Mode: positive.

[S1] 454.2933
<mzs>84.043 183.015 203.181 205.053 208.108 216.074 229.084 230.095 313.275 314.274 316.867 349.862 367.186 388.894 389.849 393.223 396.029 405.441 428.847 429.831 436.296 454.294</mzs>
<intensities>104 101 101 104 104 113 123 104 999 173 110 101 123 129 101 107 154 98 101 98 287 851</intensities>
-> Fragments are those of a lysophosphatidylethanolamine. Mass fits LPE 16:0, C21H44NO7P, as [M+H]+. The spectrum gives chain length, not branching or attachment site. RT 7.1 min.
Assigned peaks: 454.294: C21H45NO7P+ precursor; 367.186: C16H32O7P+; 313.275: C19H37O3+; 208.108: C8H19NO3P+; 203.181: C15H23+; 84.043: C4H6NO+

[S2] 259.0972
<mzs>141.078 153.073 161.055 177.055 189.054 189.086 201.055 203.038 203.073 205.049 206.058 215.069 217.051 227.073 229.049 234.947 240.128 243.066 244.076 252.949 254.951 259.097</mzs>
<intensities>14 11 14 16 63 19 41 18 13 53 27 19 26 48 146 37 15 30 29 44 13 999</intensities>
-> The ion is C15H15O4+. Confidence 0.98. RT 7.2 min.
Assigned peaks: 259.097: C15H15O4+ precursor; 243.066: C14H11O4+; 229.049: C13H9O4+; 217.051: C12H9O4+; 215.069: C13H11O3+; 205.049: C11H9O4+; 201.055: C12H9O3+; 189.054: C11H9O3+; 177.055: C10H9O3+
Candidates for C15H14O4 [M+H]+, with the chance of each: 4-methoxy-8,8-dimethylpyrano[2,3-f]chromen-2-one, COc1cc(=O)oc2c3c(ccc12)OC(C)(C)C=C3, p=0.04; 5-Methoxyseselin, COc1cc2c(c3oc(=O)ccc13)C=CC(C)(C)O2, p=0.04; Alloxanthoxyletin, COc1cc2oc(=O)ccc2c2c1C=CC(C)(C)O2, p=0.03; none of these, p=0.89

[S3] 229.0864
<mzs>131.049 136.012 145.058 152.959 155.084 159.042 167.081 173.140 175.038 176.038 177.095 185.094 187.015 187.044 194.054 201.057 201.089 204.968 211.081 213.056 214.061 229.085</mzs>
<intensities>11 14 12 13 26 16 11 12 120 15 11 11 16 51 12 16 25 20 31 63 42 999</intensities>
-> The ion is C14H13O3+. May be an in-source fragment. Confidence 1.00. RT 7.5 min.
Assigned peaks: 229.085: C14H13O3+ precursor; 213.056: C13H9O3+; 201.089: C13H13O2+; 175.038: C10H7O3+; 155.084: C12H11+; 131.049: C9H7O+

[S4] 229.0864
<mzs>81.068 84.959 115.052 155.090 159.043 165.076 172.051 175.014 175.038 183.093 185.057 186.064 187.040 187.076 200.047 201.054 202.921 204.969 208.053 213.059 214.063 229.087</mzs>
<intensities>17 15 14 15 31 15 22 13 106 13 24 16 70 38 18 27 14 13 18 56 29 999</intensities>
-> The ion is C14H13O3+. Confidence 0.99. RT 7.6 min.
Assigned peaks: 229.087: C14H13O3+ precursor; 201.054: C12H9O3+; 187.076: C12H11O2+; 187.040: C11H7O3+; 175.038: C10H7O3+; 159.043: C10H7O2+

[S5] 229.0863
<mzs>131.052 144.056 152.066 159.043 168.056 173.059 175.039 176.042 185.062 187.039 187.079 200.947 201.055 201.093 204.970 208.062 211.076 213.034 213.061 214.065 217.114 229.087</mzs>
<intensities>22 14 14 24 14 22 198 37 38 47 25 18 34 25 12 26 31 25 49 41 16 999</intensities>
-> The ion is C14H13O3+. Confidence 0.95. RT 7.6 min.
Assigned peaks: 229.087: C14H13O3+ precursor; 211.076: C14H11O2+; 201.055: C12H9O3+; 187.039: C11H7O3+; 175.039: C10H7O3+; 173.059: C11H9O2+; 159.043: C10H7O2+

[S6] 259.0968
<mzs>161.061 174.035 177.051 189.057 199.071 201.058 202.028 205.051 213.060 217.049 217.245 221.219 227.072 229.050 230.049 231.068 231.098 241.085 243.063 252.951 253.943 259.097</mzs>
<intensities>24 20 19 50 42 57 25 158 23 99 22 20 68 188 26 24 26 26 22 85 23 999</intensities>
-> The ion is C15H15O4+. May be an in-source fragment. Confidence 1.00. RT 7.7 min.
Assigned peaks: 259.097: C15H15O4+ precursor; 243.063: C14H11O4+; 241.085: C15H13O3+; 229.050: C13H9O4+; 227.072: C14H11O3+; 217.049: C12H9O4+; 205.051: C11H9O4+; 161.061: C10H9O2+

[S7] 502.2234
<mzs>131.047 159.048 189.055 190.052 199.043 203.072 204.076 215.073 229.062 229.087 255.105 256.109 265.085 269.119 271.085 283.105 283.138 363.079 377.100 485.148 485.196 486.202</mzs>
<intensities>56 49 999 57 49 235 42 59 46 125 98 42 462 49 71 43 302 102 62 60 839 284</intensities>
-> The ion is C30H32NO6+. Likely class: Coumarins and derivatives. Confidence 1.00. RT 7.7 min.
Assigned peaks: 485.196: C30H29O6+; 377.100: C22H17O6+; 265.085: C17H13O3+; 229.087: C14H13O3+; 189.055: C11H9O3+

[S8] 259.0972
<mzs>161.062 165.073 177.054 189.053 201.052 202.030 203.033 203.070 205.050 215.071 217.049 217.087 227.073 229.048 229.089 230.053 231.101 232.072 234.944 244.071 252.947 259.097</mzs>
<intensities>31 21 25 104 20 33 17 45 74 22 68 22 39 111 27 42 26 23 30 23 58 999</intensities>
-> The ion is C15H15O4+. May be an in-source fragment. Confidence 1.00. RT 7.7 min.
Assigned peaks: 259.097: C15H15O4+ precursor; 231.101: C14H15O3+; 229.048: C13H9O4+; 217.087: C13H13O3+; 217.049: C12H9O4+; 215.071: C13H11O3+; 205.050: C11H9O4+; 203.070: C12H11O3+; 203.033: C11H7O4+; 189.053: C11H9O3+; 177.054: C10H9O3+

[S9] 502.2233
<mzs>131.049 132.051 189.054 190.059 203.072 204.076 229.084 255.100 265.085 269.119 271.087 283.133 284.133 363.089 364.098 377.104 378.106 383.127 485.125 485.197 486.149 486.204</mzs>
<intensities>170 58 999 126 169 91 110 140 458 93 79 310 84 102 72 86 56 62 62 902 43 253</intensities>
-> C30H32NO6+; most likely C30H28O6 as [M+NH4]+. No structure assigned. Likely class: Coumarins and derivatives. Confidence 0.97. RT 7.7 min.
Assigned peaks: 485.197: C30H29O6+; 383.127: C25H19O4+; 377.104: C22H17O6+; 363.089: C21H15O6+; 283.133: C18H19O3+; 265.085: C17H13O3+; 255.100: C16H15O3+; 229.084: C14H13O3+; 203.072: C12H11O3+; 189.054: C11H9O3+; 131.049: C9H7O+

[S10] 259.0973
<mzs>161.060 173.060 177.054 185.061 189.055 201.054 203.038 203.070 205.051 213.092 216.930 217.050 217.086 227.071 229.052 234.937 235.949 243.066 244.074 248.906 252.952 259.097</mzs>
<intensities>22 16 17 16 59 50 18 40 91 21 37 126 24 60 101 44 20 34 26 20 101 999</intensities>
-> The ion is C15H15O4+. May be an in-source fragment. Confidence 1.00. RT 7.7 min.
Assigned peaks: 259.097: C15H15O4+ precursor; 243.066: C14H11O4+; 227.071: C14H11O3+; 217.086: C13H13O3+; 217.050: C12H9O4+; 213.092: C14H13O2+; 205.051: C11H9O4+; 203.070: C12H11O3+; 201.054: C12H9O3+; 189.055: C11H9O3+; 185.061: C12H9O2+; 177.054: C10H9O3+; 173.060: C11H9O2+; 161.060: C10H9O2+

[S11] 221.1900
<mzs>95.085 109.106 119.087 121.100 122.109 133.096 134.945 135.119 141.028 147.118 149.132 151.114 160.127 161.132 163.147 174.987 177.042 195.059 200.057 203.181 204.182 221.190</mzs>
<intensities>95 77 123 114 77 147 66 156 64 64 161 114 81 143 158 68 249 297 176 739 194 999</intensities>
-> The ion is C15H25O+. Confidence 1.00. RT 7.9 min.
Assigned peaks: 221.190: C15H25O+ precursor; 203.181: C15H23+; 163.147: C12H19+; 161.132: C12H17+; 149.132: C11H17+; 121.100: C9H13+; 119.087: C9H11+; 95.085: C7H11+

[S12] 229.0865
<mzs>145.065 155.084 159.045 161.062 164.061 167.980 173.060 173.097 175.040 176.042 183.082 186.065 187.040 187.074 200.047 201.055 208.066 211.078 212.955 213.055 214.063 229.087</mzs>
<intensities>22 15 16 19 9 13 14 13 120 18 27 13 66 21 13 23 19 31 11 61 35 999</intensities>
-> The ion is C14H13O3+. Confidence 1.00. RT 8.1 min.
Assigned peaks: 229.087: C14H13O3+ precursor; 213.055: C13H9O3+; 201.055: C12H9O3+; 187.074: C12H11O2+; 187.040: C11H7O3+; 183.082: C13H11O+; 175.040: C10H7O3+; 173.097: C12H13O+; 173.060: C11H9O2+; 159.045: C10H7O2+; 155.084: C12H11+; 145.065: C10H9O+

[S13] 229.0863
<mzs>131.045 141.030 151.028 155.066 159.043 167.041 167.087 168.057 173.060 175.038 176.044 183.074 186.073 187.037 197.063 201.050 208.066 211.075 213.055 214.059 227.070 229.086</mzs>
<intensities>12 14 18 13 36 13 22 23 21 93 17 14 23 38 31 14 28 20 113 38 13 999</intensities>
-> The ion is C14H13O3+. Confidence 0.99. RT 8.2 min.
Assigned peaks: 229.086: C14H13O3+ precursor; 213.055: C13H9O3+; 211.075: C14H11O2+; 187.037: C11H7O3+; 175.038: C10H7O3+; 173.060: C11H9O2+; 167.087: C13H11+; 159.043: C10H7O2+
Candidates, with the chance of each: Marmesin, CC(C)(O)C1Cc2cc3ccc(=O)oc3cc2O1 as [M+H-H2O]+, p=0.24; Seselin, CC1(C)C=Cc2c(ccc3ccc(=O)oc23)O1 as [M+H]+, p=0.17; none of these, p=0.59

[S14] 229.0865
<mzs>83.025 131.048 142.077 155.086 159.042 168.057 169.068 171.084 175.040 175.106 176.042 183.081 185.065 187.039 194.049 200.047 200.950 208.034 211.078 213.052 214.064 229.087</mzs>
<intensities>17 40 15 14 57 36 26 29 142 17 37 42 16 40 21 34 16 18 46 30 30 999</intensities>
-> The ion is C14H13O3+. Confidence 0.99. RT 8.3 min.
Assigned peaks: 229.087: C14H13O3+ precursor; 187.039: C11H7O3+; 183.081: C13H11O+; 175.040: C10H7O3+; 155.086: C12H11+; 131.048: C9H7O+

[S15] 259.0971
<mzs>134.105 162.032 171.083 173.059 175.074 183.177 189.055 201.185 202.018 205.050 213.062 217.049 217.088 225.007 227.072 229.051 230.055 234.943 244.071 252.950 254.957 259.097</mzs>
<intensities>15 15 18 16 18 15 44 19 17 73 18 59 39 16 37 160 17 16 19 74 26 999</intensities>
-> The ion is C15H15O4+. Confidence 0.99. RT 8.3 min.
Assigned peaks: 259.097: C15H15O4+ precursor; 229.051: C13H9O4+; 217.049: C12H9O4+; 205.050: C11H9O4+; 189.055: C11H9O3+; 175.074: C11H11O2+; 173.059: C11H9O2+
Candidates for C15H14O4 [M+H]+, with the chance of each: 5-Methoxyseselin, COc1cc2c(c3oc(=O)ccc13)C=CC(C)(C)O2, p=0.06; Ptaeroxylin, CC1=CCc2c(cc3oc(C)cc(=O)c3c2O)OC1, p=0.04; none of these, p=0.90

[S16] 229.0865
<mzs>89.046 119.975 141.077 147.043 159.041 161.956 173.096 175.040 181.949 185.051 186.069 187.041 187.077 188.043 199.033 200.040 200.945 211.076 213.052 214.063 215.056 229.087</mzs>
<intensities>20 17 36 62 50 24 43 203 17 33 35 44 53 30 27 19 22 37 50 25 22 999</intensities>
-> The ion is C14H13O3+. Confidence 0.99. RT 8.8 min.
Assigned peaks: 229.087: C14H13O3+ precursor; 211.076: C14H11O2+; 187.077: C12H11O2+; 175.040: C10H7O3+; 173.096: C12H13O+; 147.043: C9H7O2+
Candidates, with the chance of each: Marmesin, CC(C)(O)C1Cc2cc3ccc(=O)oc3cc2O1 as [M+H-H2O]+, p=0.09; Seselin, CC1(C)C=Cc2c(ccc3ccc(=O)oc23)O1 as [M+H]+, p=0.08; angenomalin, C=C(C)C1Cc2c(ccc3ccc(=O)oc23)O1 as [M+H]+, p=0.04; none of these, p=0.79

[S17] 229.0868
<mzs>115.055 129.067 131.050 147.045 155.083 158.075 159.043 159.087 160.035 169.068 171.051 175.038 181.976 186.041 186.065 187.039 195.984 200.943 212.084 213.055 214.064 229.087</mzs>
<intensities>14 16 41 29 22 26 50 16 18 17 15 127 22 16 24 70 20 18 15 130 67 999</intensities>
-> The ion is C14H13O3+. Likely class: Coumarins and derivatives. Confidence 0.96. RT 9.0 min.
Assigned peaks: 229.087: C14H13O3+ precursor; 213.055: C13H9O3+; 187.039: C11H7O3+; 175.038: C10H7O3+; 159.043: C10H7O2+; 147.045: C9H7O2+; 131.050: C9H7O+; 115.055: C9H7+
Candidates, with the chance of each: angenomalin, C=C(C)C1Cc2c(ccc3ccc(=O)oc23)O1 as [M+H]+, p=0.13; 2-prop-1-en-2-yl-2,3-dihydrofuro[2,3-g]chromen-6-one, C=C(C)C1Cc2cc3oc(=O)ccc3cc2O1 as [M+H]+, p=0.11; Marmesin, CC(C)(O)C1Cc2cc3ccc(=O)oc3cc2O1 as [M+H-H2O]+, p=0.08; none of these, p=0.68

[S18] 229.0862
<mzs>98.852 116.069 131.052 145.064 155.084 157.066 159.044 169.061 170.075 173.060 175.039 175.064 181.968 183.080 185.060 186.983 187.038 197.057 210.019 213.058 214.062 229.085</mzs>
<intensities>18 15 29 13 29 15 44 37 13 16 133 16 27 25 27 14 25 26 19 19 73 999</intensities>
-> The ion is C14H13O3+. Likely class: Coumarins and derivatives. Confidence 1.00. RT 9.1 min.
Assigned peaks: 229.085: C14H13O3+ precursor; 187.038: C11H7O3+; 185.060: C12H9O2+; 183.080: C13H11O+; 175.039: C10H7O3+; 173.060: C11H9O2+; 159.044: C10H7O2+; 157.066: C11H9O+; 155.084: C12H11+; 145.064: C10H9O+
Candidates for C14H12O3 [M+H]+, with the chance of each: 2-prop-1-en-2-yl-2,3-dihydrofuro[2,3-g]chromen-6-one, C=C(C)C1Cc2cc3oc(=O)ccc3cc2O1, p=0.08; angenomalin, C=C(C)C1Cc2c(ccc3ccc(=O)oc23)O1, p=0.05; none of these, p=0.87

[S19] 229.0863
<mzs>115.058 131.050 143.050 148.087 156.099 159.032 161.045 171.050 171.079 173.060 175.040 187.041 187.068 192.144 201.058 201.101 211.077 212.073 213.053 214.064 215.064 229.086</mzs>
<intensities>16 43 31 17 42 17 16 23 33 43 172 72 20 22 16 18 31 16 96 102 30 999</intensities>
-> The ion is C14H13O3+. Confidence 0.99. RT 9.1 min.
Assigned peaks: 229.086: C14H13O3+ precursor; 213.053: C13H9O3+; 211.077: C14H11O2+; 175.040: C10H7O3+; 173.060: C11H9O2+; 171.079: C12H11O+; 131.050: C9H7O+
Candidates, with the chance of each: Marmesin, CC(C)(O)C1Cc2cc3ccc(=O)oc3cc2O1 as [M+H-H2O]+, p=0.19; Seselin, CC1(C)C=Cc2c(ccc3ccc(=O)oc23)O1 as [M+H]+, p=0.10; 2-prop-1-en-2-yl-2,3-dihydrofuro[2,3-g]chromen-6-one, C=C(C)C1Cc2cc3oc(=O)ccc3cc2O1 as [M+H]+, p=0.08; none of these, p=0.63

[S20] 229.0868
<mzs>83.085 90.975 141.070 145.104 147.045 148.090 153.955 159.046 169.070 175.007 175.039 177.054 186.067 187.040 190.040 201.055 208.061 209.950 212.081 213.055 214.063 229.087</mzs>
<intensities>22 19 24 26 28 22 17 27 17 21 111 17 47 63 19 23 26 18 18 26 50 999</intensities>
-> The ion is C14H13O3+. Confidence 0.93. RT 9.2 min.
Assigned peaks: 229.087: C14H13O3+ precursor; 213.055: C13H9O3+; 201.055: C12H9O3+; 187.040: C11H7O3+; 177.054: C10H9O3+; 175.039: C10H7O3+; 147.045: C9H7O2+; 141.070: C11H9+

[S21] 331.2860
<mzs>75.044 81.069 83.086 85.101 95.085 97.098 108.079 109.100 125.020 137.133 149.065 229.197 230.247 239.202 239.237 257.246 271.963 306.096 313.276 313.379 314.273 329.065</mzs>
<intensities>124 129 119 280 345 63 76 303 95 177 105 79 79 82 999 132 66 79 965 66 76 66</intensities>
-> [M+H]+ of C19H38O4. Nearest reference: MG 16:0; the fit is partial. Could also be Ceratodictyol. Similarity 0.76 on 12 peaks. RT 9.3 min.
Assigned peaks: 313.276: C19H37O3+; 257.246: C16H33O2+; 239.237: C16H31O+; 137.133: C10H17+; 109.100: C8H13+; 95.085: C7H11+; 85.101: C6H13+; 83.086: C6H11+; 81.069: C6H9+; 75.044: C3H7O2+

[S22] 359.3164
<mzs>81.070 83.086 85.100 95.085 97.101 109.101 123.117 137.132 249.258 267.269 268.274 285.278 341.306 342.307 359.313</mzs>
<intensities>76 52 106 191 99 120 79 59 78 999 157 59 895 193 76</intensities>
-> Level 3: C21H42O4 | [M+H]+ | MG 18:0 or isomer. RT 10.3 min.
Assigned peaks: 359.313: C21H43O4+ precursor; 341.306: C21H41O3+; 285.278: C18H37O2+; 267.269: C18H35O+; 249.258: C18H33+; 137.132: C10H17+; 123.117: C9H15+; 109.101: C8H13+; 97.101: C7H13+; 95.085: C7H11+; 85.100: C6H13+; 83.086: C6H11+; 81.070: C6H9+

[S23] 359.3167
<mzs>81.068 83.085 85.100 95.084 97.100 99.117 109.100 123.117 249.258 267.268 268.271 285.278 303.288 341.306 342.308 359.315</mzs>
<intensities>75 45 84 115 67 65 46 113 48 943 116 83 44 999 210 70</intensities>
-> The ion is C21H43O4+. Likely class: Glycerolipids. Confidence 1.00. RT 10.4 min.
Assigned peaks: 359.315: C21H43O4+ precursor; 341.306: C21H41O3+; 303.288: C18H39O3+; 285.278: C18H37O2+; 267.268: C18H35O+; 249.258: C18H33+; 123.117: C9H15+; 109.100: C8H13+; 99.117: C7H15+; 97.100: C7H13+; 95.084: C7H11+; 85.100: C6H13+; 83.085: C6H11+; 81.068: C6H9+

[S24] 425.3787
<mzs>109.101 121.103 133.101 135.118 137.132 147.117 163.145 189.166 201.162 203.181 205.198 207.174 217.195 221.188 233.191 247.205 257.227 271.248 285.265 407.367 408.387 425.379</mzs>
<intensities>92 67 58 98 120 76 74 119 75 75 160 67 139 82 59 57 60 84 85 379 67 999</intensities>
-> The ion is C30H49O+. Confidence 1.00. RT 10.8 min.
Assigned peaks: 425.379: C30H49O+ precursor; 407.367: C30H47+; 257.227: C19H29+; 247.205: C17H27O+; 233.191: C16H25O+; 217.195: C16H25+; 207.174: C14H23O+; 203.181: C15H23+; 201.162: C15H21+; 147.117: C11H15+; 137.132: C10H17+; 135.118: C10H15+; 133.101: C10H13+; 109.101: C8H13+
Candidates, with the chance of each: Protopanaxadiol, CC(C)=CCCC(C)(O)C1CCC2(C)C1C(O)CC1C3(C)CCC(O)C(C)(C)C3CCC12C as [M+H-2H2O]+, p=0.22; Faradiol, CC1=CCC2(C)C(O)CC3(C)C(CCC4C5(C)CCC(O)C(C)(C)C5CCC43C)C2C1C as [M+H-H2O]+, p=0.05; none of these, p=0.73

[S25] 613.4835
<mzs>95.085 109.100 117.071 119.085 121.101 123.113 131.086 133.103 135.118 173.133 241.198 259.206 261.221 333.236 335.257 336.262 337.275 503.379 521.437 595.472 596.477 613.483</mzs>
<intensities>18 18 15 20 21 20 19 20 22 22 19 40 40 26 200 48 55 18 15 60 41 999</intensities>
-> C39H65O5+; most likely C39H64O5 as [M+H]+. No structure assigned. Likely class: Glycerolipids. Confidence 0.94. RT 11.1 min.
Assigned peaks: 613.483: C39H65O5+ precursor; 595.472: C39H63O4+; 521.437: C36H57O2+; 337.275: C21H37O3+; 335.257: C21H35O3+; 261.221: C18H29O+; 259.206: C18H27O+; 173.133: C13H17+; 135.118: C10H15+; 131.086: C10H11+; 121.101: C9H13+; 119.085: C9H11+; 117.071: C9H9+; 109.100: C8H13+; 95.085: C7H11+

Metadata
Organism or sample type: Citrus sinensis
Acquired on: maXis 4G
Preparation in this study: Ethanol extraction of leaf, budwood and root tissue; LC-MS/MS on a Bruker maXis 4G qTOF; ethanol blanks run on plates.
Strain: Parson Brown scion
Disease rating: 2.5
Setting: orchard grove
Extract: ethanol
Material: Leaf
Health: Survivor
Genotype: rootstock Sour Orange
Data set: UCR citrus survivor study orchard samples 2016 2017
